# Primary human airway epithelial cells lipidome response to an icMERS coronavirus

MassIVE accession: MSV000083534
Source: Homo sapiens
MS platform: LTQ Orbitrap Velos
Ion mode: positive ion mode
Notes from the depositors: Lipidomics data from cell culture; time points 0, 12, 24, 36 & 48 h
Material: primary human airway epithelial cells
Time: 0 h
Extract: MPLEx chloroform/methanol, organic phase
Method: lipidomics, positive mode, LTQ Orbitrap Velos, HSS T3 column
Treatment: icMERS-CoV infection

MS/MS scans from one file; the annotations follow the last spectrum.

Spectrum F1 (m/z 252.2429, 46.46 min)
(96.0807, 22); (98.0964, 93) "C6H12N+"; (99.0915, 16); (100.1117, 12); (113.1071, 21); (126.1275, 16); (138.1274, 159) "C9H16N+"; (140.1431, 1000) "C9H18N+";
(153.1384, 495) "C9H17N2+ (loss of C6H13N)"; (155.1541, 86) "C9H19N2+ (loss of C6H11N)"; (180.1743, 145) "C12H22N+ (loss of C3H8N2)"; (192.1376, 15); (195.1852, 275) "C12H23N2+ (loss of C3H7N)"; (210.1481, 25); (235.2168, 25); (252.2434, 247) "C15H30N3+ (precursor)"
Spectrum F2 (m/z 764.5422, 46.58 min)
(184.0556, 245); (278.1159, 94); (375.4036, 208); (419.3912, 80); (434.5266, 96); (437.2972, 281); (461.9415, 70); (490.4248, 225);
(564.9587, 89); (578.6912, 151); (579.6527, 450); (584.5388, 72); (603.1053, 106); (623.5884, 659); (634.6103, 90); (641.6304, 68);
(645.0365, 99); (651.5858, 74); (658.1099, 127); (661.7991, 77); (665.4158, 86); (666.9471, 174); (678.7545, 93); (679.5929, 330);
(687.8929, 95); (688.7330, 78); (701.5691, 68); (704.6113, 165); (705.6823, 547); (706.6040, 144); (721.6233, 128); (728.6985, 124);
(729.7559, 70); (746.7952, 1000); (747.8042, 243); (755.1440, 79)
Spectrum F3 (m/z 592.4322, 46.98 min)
(95.0854, 86) "C7H11+"; (97.1010, 37); (103.0753, 15); (109.1010, 61) "C8H13+"; (111.1169, 12); (123.1165, 38); (137.1320, 11); (182.1899, 141) "C12H24N+";
(200.2015, 11); (239.2357, 36); (257.2471, 83) "C16H33O2+"; (280.1669, 118) "C12H27NO4P+"; (313.2730, 1000) "C19H37O3+"
Spectrum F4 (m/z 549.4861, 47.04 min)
(93.0699, 48) "C7H9+"; (95.0855, 375) "C7H11+"; (97.1011, 180) "C7H13+"; (99.0803, 18) "C6H11O+"; (99.1167, 6); (107.0854, 48) "C8H11+"; (109.1011, 262) "C8H13+"; (111.0803, 19) "C7H11O+";
(111.1167, 81) "C8H15+"; (121.1010, 217) "C9H13+"; (123.1166, 180) "C9H15+"; (125.0955, 26) "C8H13O+"; (125.1321, 27) "C9H17+"; (135.1166, 205) "C10H15+"; (137.1322, 124) "C10H17+"; (139.1113, 57) "C9H15O+";
(140.1431, 25); (149.1324, 76) "C11H17+"; (151.1480, 36) "C11H19+"; (153.1270, 23) "C10H17O+"; (163.1475, 34) "C12H19+"; (165.1636, 20) "C12H21+"; (177.1632, 11); (211.2046, 10);
(219.2103, 102) "C16H27+"; (221.2258, 17) "C16H29+"; (237.2208, 148) "C16H29O+"; (239.2363, 115) "C16H31O+"; (247.2433, 9); (265.2524, 16) "C18H33O+"; (313.2726, 9); (374.2499, 7);
(437.2227, 75); (475.2862, 7); (493.2836, 20); (549.4870, 1000) "C35H65O4+ (precursor)"
Spectrum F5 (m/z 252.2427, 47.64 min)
(96.0807, 17); (98.0963, 92) "C6H12N+"; (99.0916, 13); (100.1120, 11); (113.1070, 20); (126.1273, 14); (138.1274, 167) "C9H16N+"; (140.1431, 1000) "C9H18N+";
(153.1384, 459) "C9H17N2+ (loss of C6H13N)"; (155.1540, 90) "C9H19N2+ (loss of C6H11N)"; (180.1743, 135) "C12H22N+ (loss of C3H8N2)"; (192.1371, 12); (195.1852, 284) "C12H23N2+ (loss of C3H7N)"; (210.1485, 25); (235.2155, 19); (252.2435, 247) "C15H30N3+ (precursor)"
Spectrum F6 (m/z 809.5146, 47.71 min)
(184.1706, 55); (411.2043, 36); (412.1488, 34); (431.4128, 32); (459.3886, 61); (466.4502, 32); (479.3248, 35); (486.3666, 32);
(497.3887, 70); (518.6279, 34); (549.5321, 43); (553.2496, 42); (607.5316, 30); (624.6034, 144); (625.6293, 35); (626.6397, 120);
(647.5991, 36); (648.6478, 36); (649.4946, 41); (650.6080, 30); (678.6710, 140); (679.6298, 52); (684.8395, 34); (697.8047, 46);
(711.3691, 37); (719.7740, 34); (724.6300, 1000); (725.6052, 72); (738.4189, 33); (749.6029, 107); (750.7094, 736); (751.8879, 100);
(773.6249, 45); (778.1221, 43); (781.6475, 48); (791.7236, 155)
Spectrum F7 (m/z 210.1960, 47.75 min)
(94.0652, 11); (96.0807, 48) "C6H10N+"; (98.0963, 139) "C6H12N+"; (100.1119, 15); (110.0969, 13); (113.1070, 95) "C6H13N2+ (loss of C6H11N)"; (136.1119, 32); (138.1274, 318) "C9H16N+ (loss of C3H8N2)";
(148.1117, 66); (149.1196, 65); (150.0253, 10); (150.0912, 45); (150.1272, 46) "C10H16N+ (loss of C2H8N2)"; (151.1226, 61) "C9H15N2+ (loss of C3H9N)"; (152.1065, 20); (153.1086, 18);
(153.1384, 1000) "C9H17N2+ (loss of C3H7N)"; (164.1066, 82); (167.1535, 20); (168.1006, 12); (168.1379, 40); (178.1226, 28); (192.1376, 65); (193.1695, 96) "C12H21N2+ (loss of NH3)";
(210.1937, 187) "C12H24N3+ (precursor)"
Spectrum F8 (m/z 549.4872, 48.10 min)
(93.0699, 65) "C7H9+"; (95.0854, 375) "C7H11+"; (97.0644, 20) "C6H9O+"; (97.1010, 216) "C7H13+"; (99.0806, 11); (107.0854, 65) "C8H11+"; (109.1010, 276) "C8H13+"; (111.0802, 57) "C7H11O+";
(111.1166, 117) "C8H15+"; (121.1010, 236) "C9H13+"; (123.1166, 205) "C9H15+"; (125.0957, 13); (125.1328, 21) "C9H17+"; (127.1117, 17) "C8H15O+"; (133.0865, 10); (135.1166, 213) "C10H15+";
(137.1322, 114) "C10H17+"; (139.1105, 17); (140.1432, 60); (149.1322, 78) "C11H17+"; (151.1480, 44) "C11H19+"; (153.1270, 19) "C10H17O+"; (163.1478, 35) "C12H19+"; (165.1635, 20) "C12H21+";
(177.1638, 21) "C13H21+"; (191.1791, 15) "C14H23+"; (211.2029, 13); (219.2105, 92) "C16H27+"; (221.2267, 16) "C16H29+"; (237.2207, 142) "C16H29O+"; (239.2362, 90) "C16H31O+"; (265.2514, 17) "C18H33O+";
(313.2731, 104) "C19H37O3+"; (323.0752, 9); (437.2201, 21); (549.4869, 1000) "C35H65O4+ (precursor)"
Spectrum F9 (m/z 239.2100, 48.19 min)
(98.0963, 24) "C6H12N+"; (116.9678, 9); (124.1118, 54) "C8H14N+"; (125.0959, 18) "C8H13O+"; (126.1274, 13) "C8H16N+"; (127.1307, 12); (133.0857, 7); (138.1275, 39) "C9H16N+";
(139.1114, 27) "C9H15O+"; (139.1227, 11) "C8H15N2+"; (140.1259, 6); (156.1381, 9); (164.1431, 42) "C11H18N+ (loss of C3H9NO)"; (165.1271, 6); (178.1586, 18) "C12H20N+ (loss of C2H7NO)"; (182.1536, 228) "C11H20NO+ (loss of C3H7N)";
(196.0392, 7); (196.1692, 78) "C12H22NO+ (loss of C2H5N)"; (197.0409, 14); (221.2009, 78) "C14H25N2+ (loss of H2O)"; (222.1848, 103) "C14H24NO+ (loss of NH3)"; (239.2113, 1000) "C14H27N2O+ (precursor)"
Spectrum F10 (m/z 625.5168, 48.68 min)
(91.0542, 264) "C7H7+"; (93.0699, 387) "C7H9+"; (95.0855, 805) "C7H11+"; (97.0649, 64) "C6H9O+"; (97.1011, 207) "C7H13+"; (105.0697, 226) "C8H9+"; (107.0853, 264) "C8H11+"; (109.1010, 459) "C8H13+";
(111.0806, 53) "C7H11O+"; (111.1169, 92) "C8H15+"; (117.0694, 145) "C9H9+"; (119.0855, 295) "C9H11+"; (121.1011, 352) "C9H13+"; (123.1164, 215) "C9H15+"; (131.0851, 216) "C10H11+"; (133.1012, 200) "C10H13+";
(135.1168, 248) "C10H15+"; (137.1324, 75) "C10H17+"; (145.1013, 170) "C11H13+"; (147.1165, 121) "C11H15+"; (149.1320, 111) "C11H17+"; (157.1005, 90) "C12H13+"; (159.1168, 115) "C12H15+"; (161.1327, 62) "C12H17+";
(165.1627, 51) "C12H21+"; (171.1165, 58) "C13H15+"; (173.1321, 55) "C13H17+"; (177.1631, 72) "C13H21+"; (185.1321, 49) "C14H17+"; (203.1792, 100) "C15H23+"; (247.2419, 53) "C18H31+"; (265.2530, 110) "C18H33O+";
(269.2261, 54) "C20H29+"; (337.2710, 83); (339.2885, 696) "C21H39O3+"; (625.5182, 1000) "C41H69O4+ (precursor)"
Spectrum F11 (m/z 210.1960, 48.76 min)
(96.0806, 31); (98.0963, 142) "C6H12N+"; (113.1072, 89) "C6H13N2+ (loss of C6H11N)"; (124.1122, 11); (136.1121, 27); (138.1275, 296) "C9H16N+ (loss of C3H8N2)"; (148.1117, 66); (149.1195, 55);
(150.0909, 44); (150.1273, 51) "C10H16N+ (loss of C2H8N2)"; (151.1226, 54) "C9H15N2+ (loss of C3H9N)"; (152.1069, 21); (153.1084, 14); (153.1384, 1000) "C9H17N2+ (loss of C3H7N)"; (164.1065, 77); (167.1535, 21);
(168.1018, 19); (168.1381, 41); (178.1221, 30); (192.1375, 65); (193.1696, 92) "C12H21N2+ (loss of NH3)"; (210.1937, 188) "C12H24N3+ (precursor)"
Spectrum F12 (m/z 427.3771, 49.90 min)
(95.0854, 13); (97.0647, 13); (97.1011, 16); (101.0596, 20); (111.0440, 27); (111.1169, 16); (121.1011, 127) "C9H13+"; (129.0545, 20);
(139.1115, 395) "C9H15O+"; (149.0959, 38); (157.1219, 33); (167.1065, 39); (185.1170, 881) "C10H17O3+"; (203.1276, 1000) "C10H19O4+"; (381.3923, 10)
Spectrum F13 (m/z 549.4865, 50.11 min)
(93.0698, 97) "C7H9+"; (95.0854, 618) "C7H11+"; (97.0647, 19); (97.1010, 297) "C7H13+"; (99.0802, 21); (107.0853, 95) "C8H11+"; (109.1010, 442) "C8H13+"; (111.0803, 39) "C7H11O+";
(111.1166, 159) "C8H15+"; (113.0959, 10); (121.1009, 310) "C9H13+"; (123.1165, 291) "C9H15+"; (125.0959, 14); (125.1324, 26) "C9H17+"; (135.1165, 295) "C10H15+"; (137.1320, 155) "C10H17+";
(139.1115, 27) "C9H15O+"; (149.1320, 130) "C11H17+"; (151.1478, 67) "C11H19+"; (153.1271, 35) "C10H17O+"; (163.1474, 46) "C12H19+"; (165.1633, 18); (167.1428, 15); (177.1632, 28) "C13H21+";
(193.1965, 11); (211.2050, 49) "C14H27O+"; (219.2101, 93) "C16H27+"; (221.2253, 22); (237.2206, 206) "C16H29O+"; (239.2363, 120) "C16H31O+"; (247.2418, 28) "C18H31+"; (264.2671, 36);
(265.2529, 39) "C18H33O+"; (313.2695, 10); (531.5144, 12); (549.4864, 1000) "C35H65O4+ (precursor)"
Spectrum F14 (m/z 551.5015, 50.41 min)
(93.0701, 7); (95.0854, 444) "C7H11+"; (97.1011, 149) "C7H13+"; (99.0806, 10); (99.1172, 8); (109.1011, 328) "C8H13+"; (111.1167, 55) "C8H15+"; (121.1009, 12);
(123.1166, 183) "C9H15+"; (125.1324, 31) "C9H17+"; (135.1174, 7); (137.1323, 103) "C10H17+"; (139.1481, 10); (151.1479, 41) "C11H19+"; (165.1632, 26) "C12H21+"; (179.1786, 6);
(221.2258, 46) "C16H29+"; (239.2365, 275) "C16H31O+"; (439.2014, 11); (495.2620, 10); (551.5027, 1000) "C35H67O4+ (precursor)"
Spectrum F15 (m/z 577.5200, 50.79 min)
(91.0543, 9); (93.0698, 42) "C7H9+"; (95.0854, 464) "C7H11+"; (96.0888, 14); (97.0648, 11); (97.1011, 212) "C7H13+"; (99.0804, 17); (107.0854, 44) "C8H11+";
(109.1010, 348) "C8H13+"; (110.1046, 8); (111.0804, 19); (111.1167, 97) "C8H15+"; (113.0959, 22) "C7H13O+"; (119.0852, 8); (121.1010, 137) "C9H13+"; (122.1043, 8);
(123.1166, 173) "C9H15+"; (125.1323, 28) "C9H17+"; (133.1008, 9); (135.1166, 140) "C10H15+"; (137.1322, 81) "C10H17+"; (149.1322, 87) "C11H17+"; (151.1479, 55) "C11H19+"; (163.1478, 48) "C12H19+";
(165.1635, 44) "C12H21+"; (177.1636, 22) "C13H21+"; (179.1795, 12); (181.1582, 9); (191.1790, 13); (205.1947, 8); (221.2262, 25) "C16H29+"; (237.2209, 11);
(239.2365, 133) "C16H31O+"; (247.2415, 72) "C18H31+"; (265.2520, 202) "C18H33O+"; (577.5180, 1000) "C37H69O4+ (precursor)"
Spectrum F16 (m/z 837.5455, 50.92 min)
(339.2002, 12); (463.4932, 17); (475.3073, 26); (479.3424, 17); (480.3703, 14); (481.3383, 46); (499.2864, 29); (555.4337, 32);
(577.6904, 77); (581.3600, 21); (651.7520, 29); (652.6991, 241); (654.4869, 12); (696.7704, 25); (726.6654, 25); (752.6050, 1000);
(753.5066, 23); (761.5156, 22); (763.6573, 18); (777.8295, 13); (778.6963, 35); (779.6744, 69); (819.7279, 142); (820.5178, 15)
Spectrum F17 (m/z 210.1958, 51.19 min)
(96.0807, 78) "C6H10N+"; (98.0963, 181) "C6H12N+"; (100.1122, 32); (110.0595, 13); (110.0965, 15); (113.1071, 86) "C6H13N2+ (loss of C6H11N)"; (124.1110, 10); (128.0712, 20);
(136.1118, 36); (138.1274, 232) "C9H16N+ (loss of C3H8N2)"; (148.1117, 63); (149.1195, 66); (150.0261, 16); (150.0909, 56); (150.1275, 58) "C10H16N+ (loss of C2H8N2)"; (151.1226, 66) "C9H15N2+ (loss of C3H9N)";
(152.1067, 21); (153.1081, 19); (153.1384, 1000) "C9H17N2+ (loss of C3H7N)"; (164.1065, 84); (167.1531, 13); (168.1013, 16); (168.1381, 49); (178.1225, 34);
(192.1015, 10); (192.1378, 57); (193.1307, 11); (193.1696, 105) "C12H21N2+ (loss of NH3)"
Spectrum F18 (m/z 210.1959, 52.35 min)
(96.0809, 36); (98.0964, 142) "C6H12N+"; (100.1121, 13); (110.0594, 13); (110.0961, 17); (113.1073, 92) "C6H13N2+ (loss of C6H11N)"; (128.0697, 10); (136.1121, 28);
(138.1275, 282) "C9H16N+ (loss of C3H8N2)"; (148.1119, 46); (149.1197, 60); (150.0912, 51); (150.1275, 52) "C10H16N+ (loss of C2H8N2)"; (151.1229, 69) "C9H15N2+ (loss of C3H9N)"; (152.1069, 19); (153.1087, 14);
(153.1385, 1000) "C9H17N2+ (loss of C3H7N)"; (164.1069, 62); (167.1537, 18); (167.9933, 10); (168.1020, 20); (168.1381, 50); (178.1221, 21); (192.1380, 59);
(193.1697, 101) "C12H21N2+ (loss of NH3)"; (210.1934, 191)

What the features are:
F1 (252.2429): Ion C15H30N3+, likely [M+H]+ of C15H29N3; structure open.
F2 (764.5422): Not annotated.
F3 (592.4322): Ion C31H63NO7P+, likely [M+H]+ of C31H62NO7P; structure open. Class: Glycerophospholipids.
F4 (549.4861): The ion is C35H65O4+.
F5 (252.2427): Ion C15H30N3+, likely [M+H]+ of C15H29N3; structure open.
F6 (809.5146): Unassigned.
F7 (210.1960): Ion C12H24N3+, likely [M+H]+ of C12H23N3; structure open.
F8 (549.4872): Ion C35H65O4+, likely [M+H-H2O]+ of C35H66O5; structure open. Class: Glycerolipids.
F9 (239.2100): The ion is C14H27N2O+.
F10 (625.5168): Ion C41H69O4+, likely [M+H-H2O]+ of C41H70O5; structure open. Class: Glycerolipids.
F11 (210.1960): Ion C12H24N3+, likely [M+H]+ of C12H23N3; structure open.
F12 (427.3771): Ion C26H51O4+, likely [M+H]+ of C26H50O4; structure open. Class: Fatty Acyls.
Ranked candidates for C26H50O4 [M+H]+: 0.22 bis (2ethylhexyl) sebacate, CCCCC(CC)COC(=O)CCCCCCCCC(=O)OCC(CC)CCCC | 0.09 Dioctyl sebacate, CCCCCCCCOC(=O)CCCCCCCCC(=O)OCCCCCCCC | 0.69 none of these
F13 (549.4865): The ion is C35H65O4+. Class: Glycerolipids.
F14 (551.5015): The ion is C35H67O4+. Class: Glycerolipids.
F15 (577.5200): The ion is C37H69O4+. Class: Glycerolipids.
F16 (837.5455): Unknown.
F17 (210.1958): Ion C12H24N3+, likely [M+H]+ of C12H23N3; structure open.
F18 (210.1959): Ion C12H24N3+, likely [M+H]+ of C12H23N3; structure open.
